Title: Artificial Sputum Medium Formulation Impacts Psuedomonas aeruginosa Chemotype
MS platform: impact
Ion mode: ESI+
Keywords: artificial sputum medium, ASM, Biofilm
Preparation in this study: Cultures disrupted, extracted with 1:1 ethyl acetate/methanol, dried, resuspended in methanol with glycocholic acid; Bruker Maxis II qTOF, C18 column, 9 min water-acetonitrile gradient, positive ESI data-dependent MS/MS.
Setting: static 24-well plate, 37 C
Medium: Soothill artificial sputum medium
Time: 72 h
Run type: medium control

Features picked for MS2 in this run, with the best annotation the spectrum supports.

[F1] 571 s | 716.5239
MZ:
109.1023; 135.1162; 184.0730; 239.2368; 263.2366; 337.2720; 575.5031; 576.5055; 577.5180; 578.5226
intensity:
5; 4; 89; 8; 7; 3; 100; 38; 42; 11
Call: Ion formula C39H75NO8P+; adduct and structure open. Likely class: Glycerophospholipids. (p = 1.00).
Peaks: m/z 577.5180 C37H69O4+; m/z 575.5031 C37H67O4+; m/z 263.2366 C18H31O+; m/z 239.2368 C16H31O+

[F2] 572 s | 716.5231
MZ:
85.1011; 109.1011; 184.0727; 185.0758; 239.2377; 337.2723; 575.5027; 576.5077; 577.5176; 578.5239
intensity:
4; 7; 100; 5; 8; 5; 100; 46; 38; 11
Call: Ion formula C39H75NO8P+; adduct and structure open. Likely class: Glycerophospholipids. (p = 1.00).
Peaks: m/z 577.5176 C37H69O4+; m/z 575.5027 C37H67O4+; m/z 337.2723 C21H37O3+; m/z 239.2377 C16H31O+; m/z 109.1011 C8H13+; m/z 85.1011 C6H13+

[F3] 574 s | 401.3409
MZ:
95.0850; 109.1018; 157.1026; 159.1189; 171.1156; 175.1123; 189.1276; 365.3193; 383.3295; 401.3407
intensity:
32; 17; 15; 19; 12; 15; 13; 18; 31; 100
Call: Ion formula C27H45O2+; adduct and structure open. Likely class: Steroids and steroid derivatives. (p = 1.00).
Possible structures for C27H44O2 [M+H]+ (probability): 7-Oxocholesterol, CC(C)CCCC(C)C1CCC2C3C(=O)C=C4CC(O)CCC4(C)C3CCC12C (28%); alfacalcidol, C=C1C(=CC=C2CCCC3(C)C2CCC3C(C)CCCC(C)C)CC(O)CC1O (14%); Calcidiol, C=C1CCC(O)CC1=CC=C1CCCC2(C)C1CCC2C(C)CCCC(C)(C)O (12%); none of these (46%)
Peaks: m/z 401.3407 C27H45O2+ precursor; m/z 383.3295 C27H43O+; m/z 365.3193 C27H41+; m/z 189.1276 C13H17O+; m/z 175.1123 C12H15O+; m/z 109.1018 C8H13+; m/z 95.0850 C7H11+

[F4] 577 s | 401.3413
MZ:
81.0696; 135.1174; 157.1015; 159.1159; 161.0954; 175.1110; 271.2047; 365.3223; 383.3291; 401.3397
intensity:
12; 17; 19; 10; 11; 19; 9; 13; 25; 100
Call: Ion formula C27H45O2+; adduct and structure open. Likely class: Steroids and steroid derivatives. (p = 1.00).
Possible structures for C27H44O2 [M+H]+ (probability): alfacalcidol, C=C1C(=CC=C2CCCC3(C)C2CCC3C(C)CCCC(C)C)CC(O)CC1O (27%); 7-Oxocholesterol, CC(C)CCCC(C)C1CCC2C3C(=O)C=C4CC(O)CCC4(C)C3CCC12C (18%); Colestolone, CC(C)CCCC(C)C1CC(=O)C2=C3CCC4CC(O)CCC4(C)C3CCC21C (7%); Calcidiol, C=C1CCC(O)CC1=CC=C1CCCC2(C)C1CCC2C(C)CCCC(C)(C)O (3%); none of these (45%)
Peaks: m/z 401.3397 C27H45O2+ precursor; m/z 383.3291 C27H43O+; m/z 271.2047 C19H27O+; m/z 175.1110 C12H15O+; m/z 161.0954 C11H13O+; m/z 159.1159 C12H15+; m/z 157.1015 C12H13+; m/z 135.1174 C10H15+; m/z 81.0696 C6H9+

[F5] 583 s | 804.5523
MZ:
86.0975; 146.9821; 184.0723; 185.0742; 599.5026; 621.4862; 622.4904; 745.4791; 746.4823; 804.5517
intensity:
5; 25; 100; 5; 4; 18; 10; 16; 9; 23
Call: [M+H]+ of PC 38:7, C46H78NO8P. (p = 0.93).
Peaks: m/z 804.5517 C46H79NO8P+ precursor; m/z 745.4791 C43H70O8P+; m/z 599.5026 C39H67O4+

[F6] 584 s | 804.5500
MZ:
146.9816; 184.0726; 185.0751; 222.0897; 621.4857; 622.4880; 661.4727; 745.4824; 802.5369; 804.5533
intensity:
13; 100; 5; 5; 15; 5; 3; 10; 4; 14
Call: [M+H]+ of PC 38:7, C46H78NO8P. (p = 0.93).
Peaks: m/z 804.5533 C46H79NO8P+ precursor; m/z 745.4824 C43H70O8P+; m/z 222.0897 C8H17NO4P+

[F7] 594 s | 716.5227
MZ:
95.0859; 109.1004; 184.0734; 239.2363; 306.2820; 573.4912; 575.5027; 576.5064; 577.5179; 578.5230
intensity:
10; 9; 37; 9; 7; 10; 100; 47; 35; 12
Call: Ion formula C39H75NO8P+; adduct and structure open. Likely class: Glycerophospholipids. (p = 1.00).
Peaks: m/z 577.5179 C37H69O4+; m/z 575.5027 C37H67O4+; m/z 239.2363 C16H31O+; m/z 109.1004 C8H13+; m/z 95.0859 C7H11+

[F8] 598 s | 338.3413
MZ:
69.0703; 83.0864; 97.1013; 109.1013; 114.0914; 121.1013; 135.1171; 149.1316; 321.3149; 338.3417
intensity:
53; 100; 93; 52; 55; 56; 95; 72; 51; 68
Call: Ion formula C22H44NO+; adduct and structure open. Likely class: Fatty Acyls. (p = 1.00).
Peaks: m/z 338.3417 C22H44NO+ precursor; m/z 321.3149 C22H41O+; m/z 149.1316 C11H17+; m/z 135.1171 C10H15+; m/z 121.1013 C9H13+; m/z 114.0914 C6H12NO+; m/z 109.1013 C8H13+; m/z 97.1013 C7H13+; m/z 83.0864 C6H11+; m/z 69.0703 C5H9+

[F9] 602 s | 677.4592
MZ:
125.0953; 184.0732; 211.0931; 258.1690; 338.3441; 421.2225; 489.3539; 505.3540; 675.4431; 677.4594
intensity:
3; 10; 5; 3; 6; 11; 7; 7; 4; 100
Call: Not annotated.

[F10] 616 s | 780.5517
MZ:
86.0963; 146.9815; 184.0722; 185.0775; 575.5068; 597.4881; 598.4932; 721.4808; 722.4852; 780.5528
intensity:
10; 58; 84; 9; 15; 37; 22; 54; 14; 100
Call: Ion formula C42H80NNaO8P+; adduct and structure open. Likely class: Glycerophospholipids. (p = 0.98).
Peaks: m/z 780.5528 C42H80NNaO8P+ precursor; m/z 721.4808 C39H71NaO8P+; m/z 146.9815 C2H5NaO4P+; m/z 86.0963 C5H12N+

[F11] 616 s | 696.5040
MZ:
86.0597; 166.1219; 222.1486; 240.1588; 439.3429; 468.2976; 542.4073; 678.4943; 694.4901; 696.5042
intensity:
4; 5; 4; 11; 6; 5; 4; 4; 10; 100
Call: Best ion formula, uncertain: C39H70NO9+. (p = 0.54).
Peaks: m/z 696.5042 C39H70NO9+ precursor; m/z 678.4943 C39H68NO8+; m/z 542.4073 C30H56NO7+; m/z 468.2976 C25H42NO7+; m/z 439.3429 C26H47O5+; m/z 240.1588 C13H22NO3+; m/z 222.1486 C13H20NO2+; m/z 166.1219 C10H16NO+; m/z 86.0597 C4H8NO+

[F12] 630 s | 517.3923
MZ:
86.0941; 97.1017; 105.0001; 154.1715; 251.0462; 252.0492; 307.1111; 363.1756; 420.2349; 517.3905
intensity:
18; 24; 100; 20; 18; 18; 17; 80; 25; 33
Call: No confident match or formula.
